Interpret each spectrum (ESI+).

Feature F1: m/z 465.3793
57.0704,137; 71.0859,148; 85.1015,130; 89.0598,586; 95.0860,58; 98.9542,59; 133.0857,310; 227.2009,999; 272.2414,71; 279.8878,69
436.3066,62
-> The ion is C25H53O7+. Another ion of the same compound would help confirm this. Estimated probability 0.91. Retention time: 5.6 min.
Annotated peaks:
- 57.0704 C4H9+
- 71.0859 C5H11+
- 85.1015 C6H13+
- 95.0860 C7H11+
- 227.2009 C14H27O2+

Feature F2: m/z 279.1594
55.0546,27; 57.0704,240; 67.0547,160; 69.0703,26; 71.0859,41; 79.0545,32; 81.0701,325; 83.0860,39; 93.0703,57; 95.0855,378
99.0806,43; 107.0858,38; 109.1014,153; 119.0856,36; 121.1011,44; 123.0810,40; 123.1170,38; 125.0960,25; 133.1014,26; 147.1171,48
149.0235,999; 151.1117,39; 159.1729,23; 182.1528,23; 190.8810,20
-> C16H22O4, [M+H]+: Dibutyl phthalate or an isomer (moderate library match). CCCCOC(=O)c1ccccc1C(=O)OCCCC. Compound class: Benzene and substituted derivatives. Retention time: 5.6 min.
Annotated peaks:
- 55.0546 C4H7+
- 67.0547 C5H7+
- 69.0703 C5H9+
- 81.0701 C6H9+
- 93.0703 C7H9+
- 95.0855 C7H11+
- 109.1014 C8H13+
- 119.0856 C9H11+
- 121.1011 C9H13+
- 123.1170 C9H15+
- 133.1014 C10H13+
- 149.0235 C8H5O3+
- 151.1117 C10H15O+

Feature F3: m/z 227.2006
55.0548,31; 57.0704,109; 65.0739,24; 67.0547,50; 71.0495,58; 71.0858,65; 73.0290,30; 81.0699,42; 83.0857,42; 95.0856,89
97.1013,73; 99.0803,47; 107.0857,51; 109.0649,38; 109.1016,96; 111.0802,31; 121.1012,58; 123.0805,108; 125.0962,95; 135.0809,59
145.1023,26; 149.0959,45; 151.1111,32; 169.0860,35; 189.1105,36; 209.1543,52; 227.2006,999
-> The ion is C14H27O2+. Estimated probability 1.00. Retention time: 5.7 min.
Annotated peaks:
- 55.0548 C4H7+
- 57.0704 C4H9+
- 67.0547 C5H7+
- 71.0495 C4H7O+
- 71.0858 C5H11+
- 73.0290 C3H5O2+
- 81.0699 C6H9+
- 83.0857 C6H11+
- 95.0856 C7H11+
- 97.1013 C7H13+
- 99.0803 C6H11O+
- 107.0857 C8H11+
- 109.0649 C7H9O+
- 109.1016 C8H13+
- 111.0802 C7H11O+
- 121.1012 C9H13+
- 125.0962 C8H13O+
- 227.2006 C14H27O2+ (precursor)

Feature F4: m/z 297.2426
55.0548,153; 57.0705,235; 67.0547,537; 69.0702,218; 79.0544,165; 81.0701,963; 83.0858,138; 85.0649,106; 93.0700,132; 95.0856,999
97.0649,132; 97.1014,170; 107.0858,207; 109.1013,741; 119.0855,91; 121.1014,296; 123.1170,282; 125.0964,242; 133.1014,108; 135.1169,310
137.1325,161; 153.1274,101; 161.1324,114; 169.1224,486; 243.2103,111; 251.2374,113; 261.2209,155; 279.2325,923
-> The ion is C18H33O3+. Estimated probability 1.00. Retention time: 5.7 min.
Annotated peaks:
- 55.0548 C4H7+
- 57.0705 C4H9+
- 67.0547 C5H7+
- 69.0702 C5H9+
- 79.0544 C6H7+
- 81.0701 C6H9+
- 83.0858 C6H11+
- 85.0649 C5H9O+
- 93.0700 C7H9+
- 95.0856 C7H11+
- 97.0649 C6H9O+
- 97.1014 C7H13+
- 107.0858 C8H11+
- 109.1013 C8H13+
- 119.0855 C9H11+
- 121.1014 C9H13+
- 123.1170 C9H15+
- 125.0964 C8H13O+
- 133.1014 C10H13+
- 135.1169 C10H15+
- 137.1325 C10H17+
- 153.1274 C10H17O+
- 161.1324 C12H17+
- 169.1224 C10H17O2+
- 243.2103 C18H27+ (3 H2O lost)
- 251.2374 C17H31O+ (CH2O2 lost)
- 261.2209 C18H29O+ (2 H2O lost)
- 279.2325 C18H31O2+ (H2O lost)

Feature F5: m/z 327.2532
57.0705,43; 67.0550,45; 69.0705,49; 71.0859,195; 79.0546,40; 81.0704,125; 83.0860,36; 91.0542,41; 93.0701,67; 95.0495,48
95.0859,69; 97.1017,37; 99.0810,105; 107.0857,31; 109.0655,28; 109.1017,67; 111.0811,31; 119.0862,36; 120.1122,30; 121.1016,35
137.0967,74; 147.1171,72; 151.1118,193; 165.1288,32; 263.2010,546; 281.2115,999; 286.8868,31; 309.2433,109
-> Likely formula C19H34O4 ([M+H]+, ion C19H35O4+). Estimated probability 0.96. Retention time: 5.8 min.
Annotated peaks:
- 57.0705 C4H9+
- 67.0550 C5H7+
- 69.0705 C5H9+
- 71.0859 C5H11+
- 81.0704 C6H9+
- 91.0542 C7H7+
- 93.0701 C7H9+
- 95.0495 C6H7O+
- 95.0859 C7H11+
- 99.0810 C6H11O+
- 109.1017 C8H13+
- 137.0967 C9H13O+
- 147.1171 C11H15+
- 151.1118 C10H15O+
- 263.2010 C17H27O2+ (C2H8O2 lost)
- 281.2115 C17H29O3+ (C2H6O lost)
- 309.2433 C19H33O3+ (H2O lost)

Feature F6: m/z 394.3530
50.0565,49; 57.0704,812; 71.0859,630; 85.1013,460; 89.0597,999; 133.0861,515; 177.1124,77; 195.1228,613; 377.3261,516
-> Likely formula C21H44O5 ([M+NH4]+, ion C21H48NO5+). Likely class: Organooxygen compounds. Estimated probability 0.98. Retention time: 5.9 min.
Candidates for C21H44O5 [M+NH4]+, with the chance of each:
- 2-[2-[2-(2-tridecoxyethoxy)ethoxy]ethoxy]ethanol, CCCCCCCCCCCCCOCCOCCOCCOCCO 0.30
- 2-[2-[2-[2-(11-methyldodecoxy)ethoxy]ethoxy]ethoxy]ethanol, CC(C)CCCCCCCCCCOCCOCCOCCOCCO 0.05
- not listed 0.65
Annotated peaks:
- 57.0704 C4H9+
- 71.0859 C5H11+
- 85.1013 C6H13+
- 195.1228 C8H19O5+
- 377.3261 C21H45O5+ (NH3 lost)

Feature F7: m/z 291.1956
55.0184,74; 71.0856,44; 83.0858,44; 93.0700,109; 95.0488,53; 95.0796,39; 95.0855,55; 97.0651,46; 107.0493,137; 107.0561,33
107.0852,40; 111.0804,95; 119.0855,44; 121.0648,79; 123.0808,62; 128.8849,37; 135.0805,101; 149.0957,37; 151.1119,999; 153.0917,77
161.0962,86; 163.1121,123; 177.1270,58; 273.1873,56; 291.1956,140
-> The ion is C18H27O3+. Estimated probability 1.00. Retention time: 5.9 min.
Annotated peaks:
- 55.0184 C3H3O+
- 71.0856 C5H11+
- 83.0858 C6H11+
- 93.0700 C7H9+
- 95.0488 C6H7O+
- 95.0855 C7H11+
- 97.0651 C6H9O+
- 107.0493 C7H7O+
- 111.0804 C7H11O+
- 119.0855 C9H11+
- 121.0648 C8H9O+
- 135.0805 C9H11O+
- 151.1119 C10H15O+
- 153.0917 C9H13O2+
- 161.0962 C11H13O+
- 163.1121 C11H15O+
- 177.1270 C12H17O+
- 291.1956 C18H27O3+ (precursor)

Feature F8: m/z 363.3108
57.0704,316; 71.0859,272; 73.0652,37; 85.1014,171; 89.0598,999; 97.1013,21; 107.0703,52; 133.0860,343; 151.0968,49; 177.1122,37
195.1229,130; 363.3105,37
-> Level 2: 3,6,9,12-Tetraoxatetracosan-1-ol | C20H42O5 | [M+H]+ | C(COCCOCCOCCO)OCCCCCCCCCCCC The spectrum does not place double bonds or branches. Retention time: 5.9 min.
Annotated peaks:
- 57.0704 C4H9+
- 71.0859 C5H11+
- 73.0652 C4H9O+
- 85.1014 C6H13+
- 97.1013 C7H13+
- 107.0703 C4H11O3+
- 151.0968 C6H15O4+
- 195.1229 C8H19O5+
- 363.3105 C20H43O5+ (precursor)

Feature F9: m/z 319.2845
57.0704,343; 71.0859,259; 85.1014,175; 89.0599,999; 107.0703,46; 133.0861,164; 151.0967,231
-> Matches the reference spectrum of Triethylene Glycol Monododecyl Ether. Formula C18H38O4, ion [M+H]+, structure CCCCCCCCCCCCOCCOCCOCCO. Chain, branch and double-bond positions are not determined. Retention time: 5.9 min.
Annotated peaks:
- 57.0704 C4H9+
- 71.0859 C5H11+
- 85.1014 C6H13+
- 107.0703 C4H11O3+
- 151.0967 C6H15O4+

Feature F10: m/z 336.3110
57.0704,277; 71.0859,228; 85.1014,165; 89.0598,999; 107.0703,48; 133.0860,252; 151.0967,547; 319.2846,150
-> Triethylene Glycol Monododecyl Ether, CCCCCCCCCCCCOCCOCCOCCO or a close isomer (C18H38O4, [M+NH4]+). Likely class: Organooxygen compounds. Estimated probability 0.93. Retention time: 5.9 min.
Candidates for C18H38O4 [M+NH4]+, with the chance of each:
- Triethylene Glycol Monododecyl Ether, CCCCCCCCCCCCOCCOCCOCCO 0.39
- 2-[2-[2-(10-methylundecoxy)ethoxy]ethoxy]ethanol, CC(C)CCCCCCCCCOCCOCCOCCO 0.06
- 2-[2-[2-(3-methylundecoxy)ethoxy]ethoxy]ethanol, CCCCCCCCC(C)CCOCCOCCOCCO 0.05
- 2-[2-[2-(9-methylundecoxy)ethoxy]ethoxy]ethanol, CCC(C)CCCCCCCCOCCOCCOCCO 0.04
- 2-[2-[2-(5-methylundecoxy)ethoxy]ethoxy]ethanol, CCCCCCC(C)CCCCOCCOCCOCCO 0.03
- not listed 0.43
Annotated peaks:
- 57.0704 C4H9+
- 71.0859 C5H11+
- 85.1014 C6H13+
- 107.0703 C4H11O3+
- 151.0967 C6H15O4+
- 319.2846 C18H39O4+ (NH3 lost)

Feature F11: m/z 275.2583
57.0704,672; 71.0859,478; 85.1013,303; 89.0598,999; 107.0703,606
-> Likely formula C16H34O3 ([M+H]+, ion C16H35O3+). Likely class: Organooxygen compounds. Estimated probability 0.99. Retention time: 6.0 min.
Candidates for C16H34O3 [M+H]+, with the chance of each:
- 2-(2-dodecoxyethoxy)ethanol, CCCCCCCCCCCCOCCOCCO 0.52
- not listed 0.48
Annotated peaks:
- 57.0704 C4H9+
- 71.0859 C5H11+
- 85.1013 C6H13+
- 107.0703 C4H11O3+

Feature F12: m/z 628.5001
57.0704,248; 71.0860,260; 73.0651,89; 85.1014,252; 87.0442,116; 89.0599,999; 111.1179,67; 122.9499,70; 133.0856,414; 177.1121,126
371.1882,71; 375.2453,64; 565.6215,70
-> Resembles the [M+NH4]+ spectrum of Polidocanol (CCCCCCCCCCCCOCCOCCOCCOCCOCCOCCOCCOCCOCCO, m/z 600.4681); the precursor differs by +C2H4. So [M+NH4]+ of C32H66O10. The scaffold is a hypothesis. Retention time: 6.0 min.
Annotated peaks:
- 57.0704 C4H9+
- 71.0860 C5H11+
- 73.0651 C4H9O+
- 85.1014 C6H13+
- 87.0442 C4H7O2+
- 89.0599 C4H9O2+
- 111.1179 C8H15+
- 133.0856 C6H13O3+
- 177.1121 C8H17O4+

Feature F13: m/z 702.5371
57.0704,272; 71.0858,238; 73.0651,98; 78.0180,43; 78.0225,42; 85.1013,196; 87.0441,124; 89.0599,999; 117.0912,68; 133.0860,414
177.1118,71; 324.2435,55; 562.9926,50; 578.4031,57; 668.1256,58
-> Likely formula C35H72O12 ([M+NH4]+, ion C35H76NO12+). Likely class: Organooxygen compounds. Estimated probability 0.94. Retention time: 6.1 min.
Candidates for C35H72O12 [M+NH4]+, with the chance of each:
- CCCCCCCCCCCCCOCCOCCOCCOCCOCCOCCOCCOCCOCCOCCOCCO 0.30
- CC(C)CCCCCCCCCCOCCOCCOCCOCCOCCOCCOCCOCCOCCOCCOCCO 0.08
- not listed 0.62
Annotated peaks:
- 57.0704 C4H9+
- 71.0858 C5H11+
- 73.0651 C4H9O+
- 85.1013 C6H13+
- 87.0441 C4H7O2+
- 89.0599 C4H9O2+
- 117.0912 C6H13O2+
- 133.0860 C6H13O3+
- 177.1118 C8H17O4+

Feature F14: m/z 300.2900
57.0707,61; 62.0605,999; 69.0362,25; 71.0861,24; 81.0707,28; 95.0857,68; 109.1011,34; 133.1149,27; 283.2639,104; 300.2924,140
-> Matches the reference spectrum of Palmitoylethanolamide. Formula C18H37NO2, ion [M+H]+, structure CCCCCCCCCCCCCCCC(=O)NCCO. In shorthand, NAE 16:0. Branching and double-bond position are not determined by this spectrum. Retention time: 6.1 min.
Annotated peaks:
- 57.0707 C4H9+
- 62.0605 C2H8NO+
- 71.0861 C5H11+
- 81.0707 C6H9+
- 95.0857 C7H11+
- 109.1011 C8H13+
- 283.2639 C18H35O2+ (NH3 lost)
- 300.2924 C18H38NO2+ (precursor)

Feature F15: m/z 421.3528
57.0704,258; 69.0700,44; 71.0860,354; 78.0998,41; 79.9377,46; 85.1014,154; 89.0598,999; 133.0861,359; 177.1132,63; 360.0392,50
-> Likely formula C23H48O6 ([M+H]+, ion C23H49O6+). Likely class: Organooxygen compounds. Estimated probability 0.96. Retention time: 6.2 min.
Candidates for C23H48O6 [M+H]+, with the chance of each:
- 2-[2-[2-[2-(2-tridecoxyethoxy)ethoxy]ethoxy]ethoxy]ethanol, CCCCCCCCCCCCCOCCOCCOCCOCCOCCO 0.48
- not listed 0.52
Annotated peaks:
- 57.0704 C4H9+
- 69.0700 C5H9+
- 71.0860 C5H11+
- 85.1014 C6H13+

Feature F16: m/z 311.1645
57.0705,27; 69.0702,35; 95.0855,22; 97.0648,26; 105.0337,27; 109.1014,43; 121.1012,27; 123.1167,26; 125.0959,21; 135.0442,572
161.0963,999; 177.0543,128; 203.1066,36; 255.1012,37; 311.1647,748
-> Neutral formula C20H22O3 ([M+H]+); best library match Avobenzone, SMILES COc1ccc(C(=O)CC(=O)c2ccc(C(C)(C)C)cc2)cc1. Retention time: 6.4 min.
Annotated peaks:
- 95.0855 C7H11+
- 105.0337 C7H5O+ benzoyl
- 109.1014 C8H13+
- 121.1012 C9H13+
- 123.1167 C9H15+
- 135.0442 C8H7O2+ methylenedioxybenzyl or methoxybenzoyl
- 161.0963 C11H13O+ (piece *C(=O)c1ccc(C(C)(C)C)cc1)
- 177.0543 C10H9O3+ (piece *C(=O)CC(=O)c1ccc(OC)cc1)
- 203.1066 C13H15O2+ (piece *C(=O)CC(=O)c1ccc(C(C)(C)C)cc1)
- 255.1012 C16H15O3+ (piece *c1ccc(C(=O)CC(=O)c2ccc(OC)cc2)cc1)
- 311.1647 C20H23O3+ (precursor)

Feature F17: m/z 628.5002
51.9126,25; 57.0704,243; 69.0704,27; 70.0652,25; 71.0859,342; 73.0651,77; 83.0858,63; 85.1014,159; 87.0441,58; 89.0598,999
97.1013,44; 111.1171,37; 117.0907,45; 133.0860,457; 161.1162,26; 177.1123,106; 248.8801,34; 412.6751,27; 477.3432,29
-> Level 3: related to the [M+NH4]+ ion of Polidocanol, CCCCCCCCCCCCOCCOCCOCCOCCOCCOCCOCCOCCOCCO, with +C2H4 (+28.0313 Da). So [M+NH4]+ of C32H66O10. Probably C2H4 more (chain two carbons longer, or two methyls); the site is not known. The scaffold is a hypothesis. Retention time: 6.4 min.
Annotated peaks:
- 57.0704 C4H9+
- 69.0704 C5H9+
- 71.0859 C5H11+
- 73.0651 C4H9O+
- 83.0858 C6H11+
- 85.1014 C6H13+
- 87.0441 C4H7O2+
- 89.0598 C4H9O2+
- 97.1013 C7H13+
- 111.1171 C8H15+
- 117.0907 C6H13O2+
- 133.0860 C6H13O3+
- 177.1123 C8H17O4+

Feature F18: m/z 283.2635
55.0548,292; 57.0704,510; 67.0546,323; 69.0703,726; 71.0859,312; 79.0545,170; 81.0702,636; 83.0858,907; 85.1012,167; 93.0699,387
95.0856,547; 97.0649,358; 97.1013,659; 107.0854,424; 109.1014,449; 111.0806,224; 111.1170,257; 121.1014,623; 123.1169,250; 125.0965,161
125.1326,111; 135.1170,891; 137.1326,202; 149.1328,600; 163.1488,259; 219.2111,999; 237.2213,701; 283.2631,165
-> Tentative: FA 18:1 (C18H34O2, [M+H]+). Belongs to fatty acid. Retention time: 6.5 min.
Annotated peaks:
- 55.0548 C4H7+
- 57.0704 C4H9+
- 67.0546 C5H7+
- 69.0703 C5H9+
- 71.0859 C5H11+
- 79.0545 C6H7+
- 81.0702 C6H9+
- 83.0858 C6H11+
- 85.1012 C6H13+
- 93.0699 C7H9+
- 95.0856 C7H11+
- 97.0649 C6H9O+
- 97.1013 C7H13+
- 107.0854 C8H11+
- 109.1014 C8H13+
- 111.0806 C7H11O+
- 111.1170 C8H15+
- 121.1014 C9H13+
- 123.1169 C9H15+
- 125.0965 C8H13O+
- 135.1170 C10H15+
- 137.1326 C10H17+
- 149.1328 C11H17+
- 219.2111 C16H27+ (C2H8O2 lost)
- 283.2631 C18H35O2+ (precursor)

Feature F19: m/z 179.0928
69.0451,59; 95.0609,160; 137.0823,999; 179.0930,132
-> Likely formula C8H10N4O ([M+H]+, ion C8H11N4O+). Estimated probability 0.90. Retention time: 7.7 min.
Annotated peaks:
- 69.0451 C3H5N2+
- 95.0609 C5H7N2+ (C3H4N2O lost)
- 137.0823 C6H9N4+ (C2H2O lost)
- 179.0930 C8H11N4O+ (precursor)

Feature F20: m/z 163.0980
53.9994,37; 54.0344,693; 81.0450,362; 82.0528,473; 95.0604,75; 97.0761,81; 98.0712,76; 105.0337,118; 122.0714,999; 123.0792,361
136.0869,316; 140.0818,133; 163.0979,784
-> The ion is C8H11N4+. Estimated probability 1.00. Retention time: 7.7 min.
Annotated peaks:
- 54.0344 C3H4N+
- 81.0450 C4H5N2+ (C4H6N2 lost)
- 95.0604 C5H7N2+ (C3H4N2 lost)
- 97.0761 C5H9N2+ (C3H2N2 lost)
- 98.0712 C4H8N3+ (C4H3N lost)
- 122.0714 C6H8N3+ (C2H3N lost)
- 136.0869 C7H10N3+ (HCN lost)
- 163.0979 C8H11N4+ (precursor)

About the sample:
Source: Homo sapiens
Instrument: Q Exactive
This injection: material: skin swab
Title: Pharm vs Control Skin study
Accession: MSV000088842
